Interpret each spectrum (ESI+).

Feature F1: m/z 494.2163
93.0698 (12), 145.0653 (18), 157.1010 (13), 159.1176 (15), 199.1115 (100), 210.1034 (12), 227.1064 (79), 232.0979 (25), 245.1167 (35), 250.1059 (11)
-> Ion formula C28H32NO7+; adduct and structure open. Estimated probability 0.91. It comes off at 316 s.

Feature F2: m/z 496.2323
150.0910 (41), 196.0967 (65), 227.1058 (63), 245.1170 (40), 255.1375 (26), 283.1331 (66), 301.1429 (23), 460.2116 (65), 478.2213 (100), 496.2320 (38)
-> Ion formula C28H34NO7+; adduct and structure open. Estimated probability 0.92. It comes off at 324 s.

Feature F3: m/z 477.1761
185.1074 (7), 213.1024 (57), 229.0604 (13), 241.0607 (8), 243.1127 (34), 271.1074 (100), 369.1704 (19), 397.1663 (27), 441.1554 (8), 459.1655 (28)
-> Likely formula C25H24N4O6 ([M+H]+, ion C25H25N4O6+). Likely class: Carboxylic acids and derivatives. Estimated probability 0.99. It comes off at 310 s.
Structure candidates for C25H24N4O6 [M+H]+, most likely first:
  CC(=O)c1nc2ccccc2c(=O)n1C(CC1(O)c2ccccc2N2C(=O)C(C)(C)NC21)C(=O)O, p=0.23
  none of these, p=0.77

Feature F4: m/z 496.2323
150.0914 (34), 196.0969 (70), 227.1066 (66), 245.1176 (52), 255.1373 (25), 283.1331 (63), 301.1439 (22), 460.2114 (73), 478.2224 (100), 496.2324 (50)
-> Ion formula C28H34NO7+; adduct and structure open. Estimated probability 0.92. It comes off at 320 s.

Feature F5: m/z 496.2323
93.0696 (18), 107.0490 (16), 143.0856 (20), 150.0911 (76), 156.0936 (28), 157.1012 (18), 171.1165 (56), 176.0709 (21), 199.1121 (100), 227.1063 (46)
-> Ion formula C28H34NO7+; adduct and structure open. Estimated probability 0.91. It comes off at 322 s.

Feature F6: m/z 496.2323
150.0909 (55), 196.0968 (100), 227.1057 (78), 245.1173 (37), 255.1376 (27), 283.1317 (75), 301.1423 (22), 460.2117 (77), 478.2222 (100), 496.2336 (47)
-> Ion formula C28H34NO7+; adduct and structure open. Estimated probability 0.92. It comes off at 328 s.

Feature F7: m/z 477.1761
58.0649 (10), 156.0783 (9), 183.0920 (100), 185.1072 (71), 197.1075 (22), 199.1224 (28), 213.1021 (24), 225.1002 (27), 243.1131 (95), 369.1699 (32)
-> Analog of Tryptoquivaline Q (CC1(C)NC2N(C1=O)c1ccccc1C2(O)CC(C(=O)O)n1cnc2ccccc2c1=O); mass difference +42.0106, +C2H2O. Likely C25H24N4O6, observed as [M+H]+. Treat the relationship as a lead only. It comes off at 315 s.

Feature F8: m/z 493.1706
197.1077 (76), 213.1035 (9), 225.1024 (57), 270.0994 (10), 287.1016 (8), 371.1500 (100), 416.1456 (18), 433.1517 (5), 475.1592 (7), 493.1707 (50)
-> Likely formula C25H24N4O7 ([M+H]+, ion C25H25N4O7+). Likely class: Carboxylic acids and derivatives. Estimated probability 1.00. It comes off at 311 s.
Structure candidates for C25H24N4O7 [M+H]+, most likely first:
  CC(=O)OC1(CC(C(=O)O)n2cnc3ccccc3c2=O)c2ccccc2N2C(=O)C(C)(C)N(O)C21 (in silico), p=0.15
  CC(=O)ON1C2N(C(=O)C1(C)C)c1ccccc1C2(O)CC(C(=O)O)n1cnc2ccccc2c1=O (in silico), p=0.06
  none of these, p=0.79

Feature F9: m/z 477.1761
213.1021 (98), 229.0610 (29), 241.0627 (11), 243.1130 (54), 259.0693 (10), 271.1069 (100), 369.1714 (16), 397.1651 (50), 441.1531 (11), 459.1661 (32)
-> Likely formula C25H24N4O6 ([M+H]+, ion C25H25N4O6+). Likely class: Carboxylic acids and derivatives. Estimated probability 0.99. It comes off at 315 s.
Structure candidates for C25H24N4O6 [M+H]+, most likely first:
  CC(=O)c1nc2ccccc2c(=O)n1C(CC1(O)c2ccccc2N2C(=O)C(C)(C)NC21)C(=O)O, p=0.23
  none of these, p=0.77

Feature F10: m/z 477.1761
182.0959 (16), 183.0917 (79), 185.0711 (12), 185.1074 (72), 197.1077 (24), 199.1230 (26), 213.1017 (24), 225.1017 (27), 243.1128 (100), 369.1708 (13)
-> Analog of Tryptoquivaline Q (CC1(C)NC2N(C1=O)c1ccccc1C2(O)CC(C(=O)O)n1cnc2ccccc2c1=O); mass difference +42.0106, +C2H2O. Ion C25H25N4O6+, neutral C25H24N4O6. The formula is firmer than the structure. It comes off at 311 s.

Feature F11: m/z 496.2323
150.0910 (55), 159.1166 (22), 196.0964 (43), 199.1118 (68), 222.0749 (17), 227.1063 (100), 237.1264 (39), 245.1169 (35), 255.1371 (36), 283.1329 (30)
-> Tentative composition C28H34NO7+. Estimated probability 0.76. It comes off at 328 s.

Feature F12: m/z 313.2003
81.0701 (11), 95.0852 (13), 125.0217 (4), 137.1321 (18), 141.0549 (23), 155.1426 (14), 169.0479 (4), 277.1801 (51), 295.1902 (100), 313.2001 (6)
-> Likely formula C17H28O5 ([M+H]+, ion C17H29O5+). Likely class: Fatty Acyls. Estimated probability 0.97. It comes off at 323 s.
Structure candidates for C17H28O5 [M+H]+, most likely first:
  CCCCCCCC(O)CC(O)Cc1cc(O)c(C)c(=O)o1, p=0.18
  none of these, p=0.82

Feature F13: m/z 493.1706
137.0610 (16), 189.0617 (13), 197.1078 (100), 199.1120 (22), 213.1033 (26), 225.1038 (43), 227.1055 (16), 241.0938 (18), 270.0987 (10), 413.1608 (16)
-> Likely formula C25H24N4O7 ([M+H]+, ion C25H25N4O7+). Likely class: Carboxylic acids and derivatives. Estimated probability 0.95. It comes off at 326 s.

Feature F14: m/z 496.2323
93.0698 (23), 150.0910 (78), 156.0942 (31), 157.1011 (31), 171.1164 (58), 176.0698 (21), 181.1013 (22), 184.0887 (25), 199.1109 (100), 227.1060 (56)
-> Ion formula C28H34NO7+; adduct and structure open. Estimated probability 0.91. It comes off at 324 s.

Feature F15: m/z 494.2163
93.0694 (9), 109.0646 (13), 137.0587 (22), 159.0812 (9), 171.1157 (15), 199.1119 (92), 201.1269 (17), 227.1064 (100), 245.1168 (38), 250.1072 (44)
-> Ion formula C28H32NO7+; adduct and structure open. Estimated probability 0.91. It comes off at 325 s.

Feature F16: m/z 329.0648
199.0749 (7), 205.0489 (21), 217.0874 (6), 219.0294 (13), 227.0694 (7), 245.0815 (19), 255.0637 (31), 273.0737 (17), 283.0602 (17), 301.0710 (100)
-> Ion formula C17H13O7+; adduct and structure open. Estimated probability 1.00. It comes off at 317 s.

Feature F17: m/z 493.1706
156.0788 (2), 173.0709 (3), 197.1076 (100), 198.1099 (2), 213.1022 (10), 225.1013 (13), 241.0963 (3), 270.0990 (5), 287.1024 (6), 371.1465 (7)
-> Likely formula C25H24N4O7 ([M+H]+, ion C25H25N4O7+). Likely class: Carboxylic acids and derivatives. Estimated probability 0.99. It comes off at 311 s.
Structure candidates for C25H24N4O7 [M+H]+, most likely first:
  CC(=O)OC1(CC(C(=O)O)n2cnc3ccccc3c2=O)c2ccccc2N2C(=O)C(C)(C)N(O)C21 (in silico), p=0.13
  CC(=O)ON1C2N(C(=O)C1(C)C)c1ccccc1C2(O)CC(C(=O)O)n1cnc2ccccc2c1=O (in silico), p=0.05
  none of these, p=0.82

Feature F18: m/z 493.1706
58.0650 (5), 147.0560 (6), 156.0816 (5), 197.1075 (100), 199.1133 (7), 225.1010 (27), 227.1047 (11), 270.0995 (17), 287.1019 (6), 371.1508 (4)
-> Likely formula C25H24N4O7 ([M+H]+, ion C25H25N4O7+). Estimated probability 0.95. It comes off at 313 s.
Structure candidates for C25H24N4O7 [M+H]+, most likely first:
  CC(=O)OC1(CC(C(=O)O)n2cnc3ccccc3c2=O)c2ccccc2N2C(=O)C(C)(C)N(O)C21 (in silico), p=0.13
  CC(=O)ON1C2N(C(=O)C1(C)C)c1ccccc1C2(O)CC(C(=O)O)n1cnc2ccccc2c1=O (in silico), p=0.05
  none of these, p=0.82

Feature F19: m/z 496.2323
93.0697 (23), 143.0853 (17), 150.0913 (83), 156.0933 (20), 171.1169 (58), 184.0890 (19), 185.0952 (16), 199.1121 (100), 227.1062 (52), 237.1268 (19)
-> Ion formula C28H34NO7+; adduct and structure open. Estimated probability 0.91. It comes off at 318 s.

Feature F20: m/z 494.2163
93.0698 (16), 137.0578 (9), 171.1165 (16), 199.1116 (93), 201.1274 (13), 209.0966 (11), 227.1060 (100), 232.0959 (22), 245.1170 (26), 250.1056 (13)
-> Ion formula C28H32NO7+; adduct and structure open. Estimated probability 0.91. It comes off at 314 s.

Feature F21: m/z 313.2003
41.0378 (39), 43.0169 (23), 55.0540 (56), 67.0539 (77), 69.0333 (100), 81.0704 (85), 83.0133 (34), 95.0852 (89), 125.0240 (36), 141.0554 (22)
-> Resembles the [M+H]+ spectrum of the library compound (Cc1c(O)cc(CC(O)C(C)C(O)C(C)C)oc1=O, m/z 271.1540); the precursor differs by +C3H6. Formula C17H28O5, [M+H]+. The formula is firmer than the structure. It comes off at 325 s.

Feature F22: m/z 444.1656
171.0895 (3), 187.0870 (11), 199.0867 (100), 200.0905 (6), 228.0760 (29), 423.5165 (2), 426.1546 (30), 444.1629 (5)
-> Likely formula C24H21N5O4 ([M+H]+, ion C24H22N5O4+). Likely class: Diazanaphthalenes. Estimated probability 0.95. It comes off at 320 s.
Structure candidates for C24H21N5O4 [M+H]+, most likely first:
  BRD-K35234321-001-01-9, CC1C(=O)N2c3ccccc3C3(O)CC4C(=O)NC(C)(c5nc6ccccc6c(=O)n54)N1C23, p=0.42
  Fumiquinazoline, CC1NC2N(C1=O)c1ccccc1C21CC2C(=O)NC(C)(O1)c1nc3ccccc3c(=O)n12, p=0.04
  none of these, p=0.54

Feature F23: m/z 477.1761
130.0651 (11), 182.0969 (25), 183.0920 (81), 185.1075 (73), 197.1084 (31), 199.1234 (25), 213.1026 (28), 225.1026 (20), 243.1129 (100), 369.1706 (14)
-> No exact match. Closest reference: Tryptoquivaline Q, CC1(C)NC2N(C1=O)c1ccccc1C2(O)CC(C(=O)O)n1cnc2ccccc2c1=O ([M+H]+ 435.1663), shifted by +42.0106 (+C2H2O). Formula C25H24N4O6, [M+H]+. The formula is firmer than the structure. It comes off at 313 s.

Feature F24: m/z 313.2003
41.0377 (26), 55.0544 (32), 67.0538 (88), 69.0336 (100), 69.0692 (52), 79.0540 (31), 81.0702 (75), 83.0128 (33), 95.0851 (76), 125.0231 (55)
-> Likely formula C17H28O5 ([M+H]+, ion C17H29O5+). Estimated probability 0.96. It comes off at 323 s.

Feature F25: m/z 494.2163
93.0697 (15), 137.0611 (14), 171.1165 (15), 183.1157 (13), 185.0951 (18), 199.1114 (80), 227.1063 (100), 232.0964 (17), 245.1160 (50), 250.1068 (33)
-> Ion formula C28H32NO7+; adduct and structure open. Estimated probability 0.91. It comes off at 327 s.

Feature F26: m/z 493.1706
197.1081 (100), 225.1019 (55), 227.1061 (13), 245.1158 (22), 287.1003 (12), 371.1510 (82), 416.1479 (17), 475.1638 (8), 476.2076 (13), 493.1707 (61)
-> Likely formula C25H24N4O7 ([M+H]+, ion C25H25N4O7+). Likely class: Carboxylic acids and derivatives. Estimated probability 0.97. It comes off at 313 s.
Structure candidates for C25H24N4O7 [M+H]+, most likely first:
  CC(=O)OC1(CC(C(=O)O)n2cnc3ccccc3c2=O)c2ccccc2N2C(=O)C(C)(C)N(O)C21 (in silico), p=0.15
  CC(=O)ON1C2N(C(=O)C1(C)C)c1ccccc1C2(O)CC(C(=O)O)n1cnc2ccccc2c1=O (in silico), p=0.06
  none of these, p=0.79

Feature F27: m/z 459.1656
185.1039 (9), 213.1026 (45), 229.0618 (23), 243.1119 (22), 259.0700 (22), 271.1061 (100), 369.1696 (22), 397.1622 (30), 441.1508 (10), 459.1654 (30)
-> Ion formula C25H23N4O5+; adduct and structure open. Likely class: Carboxylic acids and derivatives. Estimated probability 0.99. It comes off at 312 s.
Structure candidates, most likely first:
  CC(=O)c1nc2ccccc2c(=O)n1C1CC2(OC1=O)c1ccccc1N1C(=O)C(C)(C)NC12 as [M+H]+, p=0.09
  CC(=O)c1nc2ccccc2c(=O)n1C(CC1(O)c2ccccc2N2C(=O)C(C)(C)NC21)C(=O)O as [M+H-H2O]+, p=0.04
  none of these, p=0.87

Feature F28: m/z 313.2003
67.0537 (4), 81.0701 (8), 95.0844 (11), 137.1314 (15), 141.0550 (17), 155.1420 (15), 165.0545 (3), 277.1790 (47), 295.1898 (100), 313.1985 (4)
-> Likely formula C17H28O5 ([M+H]+, ion C17H29O5+). Likely class: Fatty Acyls. Estimated probability 0.96. It comes off at 325 s.
Structure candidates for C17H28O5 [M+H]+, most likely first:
  CCCCCCCC(O)CC(O)Cc1cc(O)c(C)c(=O)o1, p=0.18
  none of these, p=0.82

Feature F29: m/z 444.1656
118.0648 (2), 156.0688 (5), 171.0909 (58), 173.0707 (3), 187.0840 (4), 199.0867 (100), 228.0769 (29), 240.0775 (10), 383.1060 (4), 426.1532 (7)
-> Likely formula C24H21N5O4 ([M+H]+, ion C24H22N5O4+). Likely class: Diazanaphthalenes. Estimated probability 0.94. It comes off at 320 s.
Structure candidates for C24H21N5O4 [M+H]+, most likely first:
  BRD-K35234321-001-01-9, CC1C(=O)N2c3ccccc3C3(O)CC4C(=O)NC(C)(c5nc6ccccc6c(=O)n54)N1C23, p=0.30
  CC1NC2N(C1=O)c1ccccc1C21CC2c3nc4ccccc4c(=O)n3C(O1)C(=O)N2C, p=0.04
  Fumiquinazoline, CC1NC2N(C1=O)c1ccccc1C21CC2C(=O)NC(C)(O1)c1nc3ccccc3c(=O)n12, p=0.03
  none of these, p=0.63

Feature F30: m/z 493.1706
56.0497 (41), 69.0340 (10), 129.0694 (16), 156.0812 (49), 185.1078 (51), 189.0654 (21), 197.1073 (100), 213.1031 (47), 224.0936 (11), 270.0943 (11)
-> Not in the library, but it fragments like a known compound (CC1(C)C(=O)N2c3ccccc3C(O)(CC(C(=O)O)n3cnc4ccccc4c3=O)C2N1O) offset by +42.0106 = +C2H2O. So [M+H]+ of C25H24N4O7. Treat the relationship as a lead only. It comes off at 323 s.

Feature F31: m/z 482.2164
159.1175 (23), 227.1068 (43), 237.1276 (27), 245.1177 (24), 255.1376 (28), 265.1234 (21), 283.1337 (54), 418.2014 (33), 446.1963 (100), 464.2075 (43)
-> Tentative composition C27H32NO7+. Estimated probability 0.67. It comes off at 313 s.

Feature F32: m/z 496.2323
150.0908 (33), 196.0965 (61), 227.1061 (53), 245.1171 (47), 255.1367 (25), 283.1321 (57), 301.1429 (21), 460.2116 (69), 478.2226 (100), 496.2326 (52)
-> Ion formula C28H34NO7+; adduct and structure open. Estimated probability 0.92. It comes off at 322 s.

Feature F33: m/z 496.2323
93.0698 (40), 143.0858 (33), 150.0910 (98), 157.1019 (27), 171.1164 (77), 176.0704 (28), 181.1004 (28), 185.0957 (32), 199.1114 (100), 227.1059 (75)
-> Ion formula C28H34NO7+; adduct and structure open. Estimated probability 0.91. It comes off at 327 s.

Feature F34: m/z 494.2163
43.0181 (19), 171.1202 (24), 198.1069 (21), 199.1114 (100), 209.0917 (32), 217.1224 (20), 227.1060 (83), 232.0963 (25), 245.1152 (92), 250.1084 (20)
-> Ion formula C28H32NO7+; adduct and structure open. Estimated probability 0.91. It comes off at 318 s.

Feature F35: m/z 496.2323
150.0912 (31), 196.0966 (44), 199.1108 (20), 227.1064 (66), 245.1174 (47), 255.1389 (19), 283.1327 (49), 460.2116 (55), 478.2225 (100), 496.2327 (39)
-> Ion formula C28H34NO7+; adduct and structure open. Estimated probability 0.92. It comes off at 318 s.

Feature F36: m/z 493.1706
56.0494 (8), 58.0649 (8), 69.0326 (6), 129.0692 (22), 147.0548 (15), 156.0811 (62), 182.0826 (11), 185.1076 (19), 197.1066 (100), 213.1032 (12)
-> Likely formula C25H24N4O7 ([M+H]+, ion C25H25N4O7+). Estimated probability 0.91. It comes off at 311 s.

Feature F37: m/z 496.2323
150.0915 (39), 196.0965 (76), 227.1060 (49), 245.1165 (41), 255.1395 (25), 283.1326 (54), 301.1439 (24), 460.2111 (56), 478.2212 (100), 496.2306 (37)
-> Ion formula C28H34NO7+; adduct and structure open. Estimated probability 0.92. It comes off at 326 s.

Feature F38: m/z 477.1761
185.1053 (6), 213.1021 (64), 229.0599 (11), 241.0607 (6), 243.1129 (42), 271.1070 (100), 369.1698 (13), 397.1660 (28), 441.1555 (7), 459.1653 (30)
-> Likely formula C25H24N4O6 ([M+H]+, ion C25H25N4O6+). Likely class: Carboxylic acids and derivatives. Estimated probability 0.99. It comes off at 312 s.
Structure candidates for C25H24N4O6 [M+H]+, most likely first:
  CC(=O)c1nc2ccccc2c(=O)n1C(CC1(O)c2ccccc2N2C(=O)C(C)(C)NC21)C(=O)O, p=0.23
  none of these, p=0.77

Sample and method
Source: Penicillium atrosanguineum
Acquired on: 6545 Q-TOF LC/MS
Preparation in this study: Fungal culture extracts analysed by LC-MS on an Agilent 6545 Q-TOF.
Dataset: Phoenicin switch: Penicillium atrosanguineum on various growth media
